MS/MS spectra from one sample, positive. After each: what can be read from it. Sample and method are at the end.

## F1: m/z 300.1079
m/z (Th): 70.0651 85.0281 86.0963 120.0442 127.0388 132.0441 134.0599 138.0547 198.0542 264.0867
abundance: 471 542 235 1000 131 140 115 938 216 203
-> Ion C13H18NO7+, likely [M+H]+ of C13H17NO7; structure open. Retention 3.6 min.
Peak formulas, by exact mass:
- 264.0867 C13H14NO5+
- 198.0542 C12H8NO2+
- 138.0547 C7H8NO2+
- 134.0599 C8H8NO+
- 132.0441 C8H6NO+
- 127.0388 C6H7O3+
- 120.0442 C7H6NO+
- 86.0963 C5H12N+
- 85.0281 C4H5O2+
- 70.0651 C4H8N+
Ranked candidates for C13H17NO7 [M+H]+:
- 36% O=C(O)c1ccccc1NC1OC(CO)C(O)C(O)C1O
- 5% anthraniloyl-O-glucose, Nc1ccccc1C(=O)OC1OC(CO)C(O)C(O)C1O
- 59% something else

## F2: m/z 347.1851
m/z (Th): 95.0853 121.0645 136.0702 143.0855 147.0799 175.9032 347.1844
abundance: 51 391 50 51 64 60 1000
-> Composition C20H27O5+; not identified further. Retention 4.5 min.
Peak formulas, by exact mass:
- 347.1844 C20H27O5+ (precursor)
- 147.0799 C10H11O+
- 143.0855 C11H11+
- 121.0645 C8H9O+
- 95.0853 C7H11+
Ranked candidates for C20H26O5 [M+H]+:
- 16% Prednienic acid, CC12C=CC(=O)C=C1CCC1C2C(O)CC2(C)C1CCC2(O)C(=O)O
- 5% COc1ccc(COC2C=C(C)C(=O)CC(C)(C)C2OC(C)=O)cc1
- 4% COC(=O)C1C(C)C2CC1C(C(=O)OCc1ccc(OC)cc1)C2C
- 4% COc1ccc(COC2C3CCC=C4C(O)CCC2(OC)OC43)cc1
- 71% something else

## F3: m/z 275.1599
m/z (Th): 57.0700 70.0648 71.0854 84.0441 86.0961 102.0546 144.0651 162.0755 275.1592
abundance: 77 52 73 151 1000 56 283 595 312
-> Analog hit: Leu-Glu | CC(C)CC(N)C(=O)NC(CCC(=O)O)C(=O)O | [M+H]+ | delta +14.0157 | +CH2. Formula C12H22N2O5, [M+H]+. Treat the relationship as a lead only. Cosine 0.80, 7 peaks. Retention 3.4 min.
Peak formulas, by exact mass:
- 275.1592 C12H23N2O5+ (precursor)
- 162.0755 C6H12NO4+
- 144.0651 C6H10NO3+
- 102.0546 C4H8NO2+
- 86.0961 C5H12N+
- 84.0441 C4H6NO+
- 71.0854 C5H11+
- 70.0648 C4H8N+
- 57.0700 C4H9+

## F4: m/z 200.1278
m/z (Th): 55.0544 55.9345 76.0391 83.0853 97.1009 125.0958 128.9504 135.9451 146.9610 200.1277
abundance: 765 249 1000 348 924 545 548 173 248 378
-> Composition C10H18NO3+; not identified further. Retention 4.9 min.
Peak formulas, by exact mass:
- 200.1277 C10H18NO3+ (precursor)
- 125.0958 C8H13O+
- 97.1009 C7H13+
- 83.0853 C6H11+
- 76.0391 C2H6NO2+
- 55.0544 C4H7+

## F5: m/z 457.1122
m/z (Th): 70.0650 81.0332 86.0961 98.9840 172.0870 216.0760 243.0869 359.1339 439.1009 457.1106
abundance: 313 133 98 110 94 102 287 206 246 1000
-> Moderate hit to flavin mononucleotide, Cc1cc2nc3c(=O)[nH]c(=O)nc-3n(CC(O)C(O)C(O)COP(=O)(O)O)c2cc1C; C17H21N4O9P as [M+H]+. The formula is firmer than the structure. Retention 3.5 min.
Peak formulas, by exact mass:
- 457.1106 C17H22N4O9P+ (precursor)
- 439.1009 C17H20N4O8P+
- 359.1339 C17H19N4O5+
- 243.0869 C12H11N4O2+
- 216.0760 C11H10N3O2+
- 172.0870 C10H10N3+
- 98.9840 H4O4P+
- 81.0332 C5H5O+
- 70.0650 C4H8N+

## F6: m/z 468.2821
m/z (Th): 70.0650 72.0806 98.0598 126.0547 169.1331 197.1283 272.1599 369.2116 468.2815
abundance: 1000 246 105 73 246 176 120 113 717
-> Ion C22H38N5O6+, likely [M+H]+ of C22H37N5O6; structure open. Retention 3.6 min.
Peak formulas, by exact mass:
- 468.2815 C22H38N5O6+ (precursor)
- 369.2116 C17H29N4O5+
- 272.1599 C12H22N3O4+
- 197.1283 C10H17N2O2+
- 169.1331 C9H17N2O+
- 126.0547 C6H8NO2+
- 98.0598 C5H8NO+
- 72.0806 C4H10N+
- 70.0650 C4H8N+
Ranked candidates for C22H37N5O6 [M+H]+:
- 20% CC(C)C(N)C(=O)N1CCCC1C(=O)N1CCCC1C(=O)NC(C(=O)NCC(=O)O)C(C)C (in silico)
- 80% something else

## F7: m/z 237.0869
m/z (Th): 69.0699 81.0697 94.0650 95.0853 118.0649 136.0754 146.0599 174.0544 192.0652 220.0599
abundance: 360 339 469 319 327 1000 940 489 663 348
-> Level 3: C11H12N2O4 | [M+H]+ | Formylkynurenine or isomer | c1(C(=O)CC(N)C(=O)O)ccccc1NC=O. Retention 1.6 min.
Peak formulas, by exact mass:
- 220.0599 C11H10NO4+
- 192.0652 C10H10NO3+
- 174.0544 C10H8NO2+
- 146.0599 C9H8NO+
- 136.0754 C8H10NO+
- 118.0649 C8H8N+
- 94.0650 C6H8N+

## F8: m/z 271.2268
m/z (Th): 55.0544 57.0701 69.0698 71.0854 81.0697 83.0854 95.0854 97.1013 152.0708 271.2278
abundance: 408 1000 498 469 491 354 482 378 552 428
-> Composition C16H31O3+; not identified further. Retention 1.7 min.
Peak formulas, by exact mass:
- 271.2278 C16H31O3+ (precursor)
- 97.1013 C7H13+
- 95.0854 C7H11+
- 83.0854 C6H11+
- 81.0697 C6H9+
- 71.0854 C5H11+
- 69.0698 C5H9+
- 57.0701 C4H9+
- 55.0544 C4H7+

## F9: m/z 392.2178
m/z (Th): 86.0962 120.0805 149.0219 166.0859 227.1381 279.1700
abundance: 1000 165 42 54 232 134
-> Ion C20H30N3O5+, likely [M+H]+ of C20H29N3O5; structure open. Class: Polypeptides. Retention 5.0 min.
Peak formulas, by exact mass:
- 279.1700 C15H23N2O3+
- 227.1381 C11H19N2O3+
- 166.0859 C9H12NO2+
- 120.0805 C8H10N+
- 86.0962 C5H12N+
Ranked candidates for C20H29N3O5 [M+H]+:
- 16% CC(=O)NC(C)C(=O)NC(CC(C)C)C(=O)NC(Cc1ccccc1)C(=O)O (in silico)
- 84% something else

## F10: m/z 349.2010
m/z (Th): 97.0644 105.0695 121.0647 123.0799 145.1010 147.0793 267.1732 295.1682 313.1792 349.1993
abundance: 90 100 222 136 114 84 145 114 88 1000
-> Composition C20H29O5+; not identified further. Retention 4.4 min.
Peak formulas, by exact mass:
- 349.1993 C20H29O5+ (precursor)
- 313.1792 C20H25O3+
- 295.1682 C20H23O2+
- 267.1732 C19H23O+
- 147.0793 C10H11O+
- 145.1010 C11H13+
- 123.0799 C8H11O+
- 121.0647 C8H9O+
- 105.0695 C8H9+
- 97.0644 C6H9O+

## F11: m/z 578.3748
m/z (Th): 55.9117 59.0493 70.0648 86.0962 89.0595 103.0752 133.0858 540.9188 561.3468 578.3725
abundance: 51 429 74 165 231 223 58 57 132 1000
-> Composition C25H56NO13+; not identified further. Retention 4.6 min.
Peak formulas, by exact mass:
- 578.3725 C25H56NO13+ (precursor)
- 561.3468 C25H53O13+
- 133.0858 C6H13O3+
- 103.0752 C5H11O2+
- 89.0595 C4H9O2+
- 59.0493 C3H7O+

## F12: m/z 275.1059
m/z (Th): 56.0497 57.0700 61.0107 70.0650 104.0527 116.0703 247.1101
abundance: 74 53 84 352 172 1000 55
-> Ion C11H19N2O4S+, likely [M+H]+ of C11H18N2O4S; structure open. Retention 3.8 min.
Peak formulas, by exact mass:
- 247.1101 C10H19N2O3S+
- 116.0703 C5H10NO2+
- 104.0527 C4H10NS+
- 70.0650 C4H8N+
- 61.0107 C2H5S+
- 57.0700 C4H9+
- 56.0497 C3H6N+
Ranked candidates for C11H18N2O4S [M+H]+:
- 23% CSCCC(NC=O)C(=O)N1CCCC1C(=O)O (in silico)
- 77% something else

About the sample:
Source: Mus musculus
MS platform: Q Exactive
Data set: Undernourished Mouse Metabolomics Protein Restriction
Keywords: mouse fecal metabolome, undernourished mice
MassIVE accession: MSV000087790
